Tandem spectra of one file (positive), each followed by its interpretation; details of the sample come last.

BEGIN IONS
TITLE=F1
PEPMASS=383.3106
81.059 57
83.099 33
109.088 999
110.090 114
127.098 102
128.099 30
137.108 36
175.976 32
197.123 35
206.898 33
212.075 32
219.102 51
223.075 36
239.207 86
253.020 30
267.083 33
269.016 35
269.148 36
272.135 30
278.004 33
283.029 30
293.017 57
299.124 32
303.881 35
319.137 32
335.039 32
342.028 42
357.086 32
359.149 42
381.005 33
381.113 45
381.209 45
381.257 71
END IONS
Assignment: Unknown. Retention time: 420 s.

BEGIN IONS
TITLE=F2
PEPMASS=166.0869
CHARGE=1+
95.060 45
103.055 72 C8H7+ (CH5NO2 lost)
106.886 39
119.937 37
120.080 999 C8H10N+ (CH2O2 lost)
121.083 154
122.086 40
123.095 116
124.087 111
135.081 31
146.085 31
148.076 67 C9H10NO+ (H2O lost)
149.061 140 C9H9O2+ (NH3 lost)
166.087 343 precursor
END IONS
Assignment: Ion C9H12NO2+, likely [M+H]+ of C9H11NO2; structure open. Confidence 0.93. Retention time: 496 s.
Structure candidates, most likely first: Phenylalanine, NC(Cc1ccccc1)C(=O)O as [M+H]+ (0.30) | Cinnamic acid, O=C(O)C=Cc1ccccc1 as [M+NH4]+ (0.05) | other (0.65)

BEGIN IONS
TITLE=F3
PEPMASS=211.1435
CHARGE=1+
82.062 26
86.095 119 C5H12N+
87.099 37
98.042 24
98.059 77 C5H8NO+
104.041 22
110.048 27
110.071 26
114.092 23 C6H12NO+ (C5H7NO lost)
122.080 22
138.125 20
139.132 45
142.120 23
153.101 19 C8H13N2O+ (C3H6O lost)
154.071 42
156.149 17
164.104 17
165.140 20
166.123 17 C10H16NO+ (CH3NO lost)
175.118 27
182.965 15
183.148 75 C10H19N2O+ (CO lost)
184.150 19
194.116 15 C11H16NO2+ (NH3 lost)
211.143 999 precursor
END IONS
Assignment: The ion is C11H19N2O2+. Confidence 0.95. Retention time: 506 s.
Structure candidates for C11H18N2O2 [M+H]+, most likely first: Cyclo(proline-leucine), CC(C)CC1NC(=O)C2CCCN2C1=O (0.43) | CCCCC1NC(=O)C2CCCN2C1=O (0.06) | other (0.51)

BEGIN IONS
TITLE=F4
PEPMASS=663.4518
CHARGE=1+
101.075 72
119.032 70
147.112 159
151.083 58
153.069 89
217.118 50
233.041 120
251.045 398
256.280 72
291.185 78
304.123 61
307.099 114
327.077 470
328.084 114
363.163 147
383.141 573 C22H24O4P+
384.142 114
385.147 64
439.203 999 C26H32O4P+
440.210 292
441.214 131
495.263 865 C30H40O4P+
496.268 412
550.118 67
551.322 345
552.339 242
555.651 61
607.391 985 C38H56O4P+ (C4H8 lost)
607.607 78
608.383 512
609.396 156
627.889 50
658.523 53
660.344 67
661.449 153
663.453 821
END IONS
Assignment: Level 3: C42H63O4P | [M+H]+ | Tris(2,4-di-tert-butylphenyl)phosphate or isomer | CC(C)(C)c1ccc(OP(=O)(Oc2ccc(C(C)(C)C)cc2C(C)(C)C)Oc2ccc(C(C)(C)C)cc2C(C)(C)C)c(C(C)(C)C)c1. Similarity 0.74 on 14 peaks. Retention time: 574 s.

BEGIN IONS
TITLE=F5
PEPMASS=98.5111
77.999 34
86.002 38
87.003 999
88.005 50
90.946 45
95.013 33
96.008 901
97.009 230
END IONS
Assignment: Unassigned. Retention time: 604 s.

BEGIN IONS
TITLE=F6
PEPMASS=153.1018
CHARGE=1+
84.010 34
96.065 17
107.059 77 C6H7N2+ (C2H6O lost)
110.057 26
122.084 24
123.091 116 C7H11N2+ (CH2O lost)
124.098 17
127.033 17
128.106 16
135.029 25
135.091 339 C8H11N2+ (H2O lost)
153.101 999 precursor
END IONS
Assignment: Ion C8H13N2O+, likely [M+H]+ of C8H12N2O; structure open. Confidence 0.94. Retention time: 652 s.
Structure candidates for C8H12N2O [M+H]+, most likely first: 2-(3,6-dimethylpyrazin-2-yl)ethanol, Cc1cnc(C)c(CCO)n1 (0.30) | 2-(5,6-dimethylpyrazin-2-yl)ethanol, Cc1ncc(CCO)nc1C (0.07) | Cc1cnc(CCO)c(C)n1 (in silico) (0.06) | other (0.57)

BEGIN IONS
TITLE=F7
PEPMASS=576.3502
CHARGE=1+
86.094 62
93.055 40 C3H9O3+
110.071 584 C5H8N3+
111.074 52
116.070 257 C5H10NO2+
155.885 42
178.133 380 C10H16N3+
183.150 296 C10H19N2O+
184.153 40
193.017 45
206.127 46 C11H16N3O+
211.145 288 C11H19N2O2+
212.151 71 C9H18N5O+
223.156 503
228.151 42
229.153 94 C11H21N2O3+
236.909 46
251.150 633
252.152 134
288.111 48
301.055 37 C13H9N4O5+
326.154 48 C12H20N7O4+
326.205 667
327.210 135
361.146 53 C17H21N4O5+
368.165 45 C14H22N7O5+
385.137 43
404.155 45 C18H22N5O6+
418.134 42
432.189 48 C20H26N5O6+
439.285 43 C24H35N6O2+
459.851 46
461.284 154 C23H37N6O4+
462.282 92
469.194 43
576.349 999 precursor
END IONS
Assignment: Ion C28H46N7O6+, likely [M+H]+ of C28H45N7O6; structure open. Class: Polypeptides. Confidence 0.96. Retention time: 671 s.
Structure candidates for C28H45N7O6 [M+H]+, most likely first: CC(C)CC(NC(=O)C1CCCN1C(=O)C(CC(C)C)NC(=O)C(N)Cc1cnc[nH]1)C(=O)N1CCCC1C(=O)O (0.13) | CCC(C)C(NC(=O)C1CCCN1C(=O)C(NC(=O)C(N)Cc1cnc[nH]1)C(C)CC)C(=O)N1CCCC1C(=O)O (in silico) (0.04) | CCC(C)C(NC(=O)C(N)Cc1cnc[nH]1)C(=O)N1CCCC1C(=O)NC(CC(C)C)C(=O)N1CCCC1C(=O)O (in silico) (0.03) | other (0.80)

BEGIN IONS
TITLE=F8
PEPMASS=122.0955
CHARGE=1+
105.034 96
105.069 999 C8H9+ (NH3 lost)
105.930 33
122.094 243
END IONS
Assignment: The ion is C8H12N+. Confidence 0.95. Retention time: 694 s.

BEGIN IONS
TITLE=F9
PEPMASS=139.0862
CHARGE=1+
91.054 32
93.046 48 C5H5N2+ (C2H6O lost)
96.068 44
97.984 66
109.076 168 C6H9N2+ (CH2O lost)
121.076 223 C7H9N2+ (H2O lost)
139.086 999 precursor
END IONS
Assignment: Ion C7H11N2O+, likely [M+H]+ of C7H10N2O; structure open. Confidence 0.95. Retention time: 751 s.
Structure candidates for C7H10N2O [M+H]+, most likely first: 3-(2-methyl-1H-imidazol-5-yl)prop-2-en-1-ol, Cc1ncc(C=CCO)[nH]1 (0.26) | 2-(3-methylpyrazin-2-yl)ethanol, Cc1nccnc1CCO (0.09) | other (0.65)

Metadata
Organism: Escherichia coli
MS platform: maXis 4G
Preparation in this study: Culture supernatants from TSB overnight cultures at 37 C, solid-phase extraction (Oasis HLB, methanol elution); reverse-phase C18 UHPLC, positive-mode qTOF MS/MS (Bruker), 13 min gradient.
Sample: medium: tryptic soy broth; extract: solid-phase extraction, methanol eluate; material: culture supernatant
Data set: AMG Bloom Attack
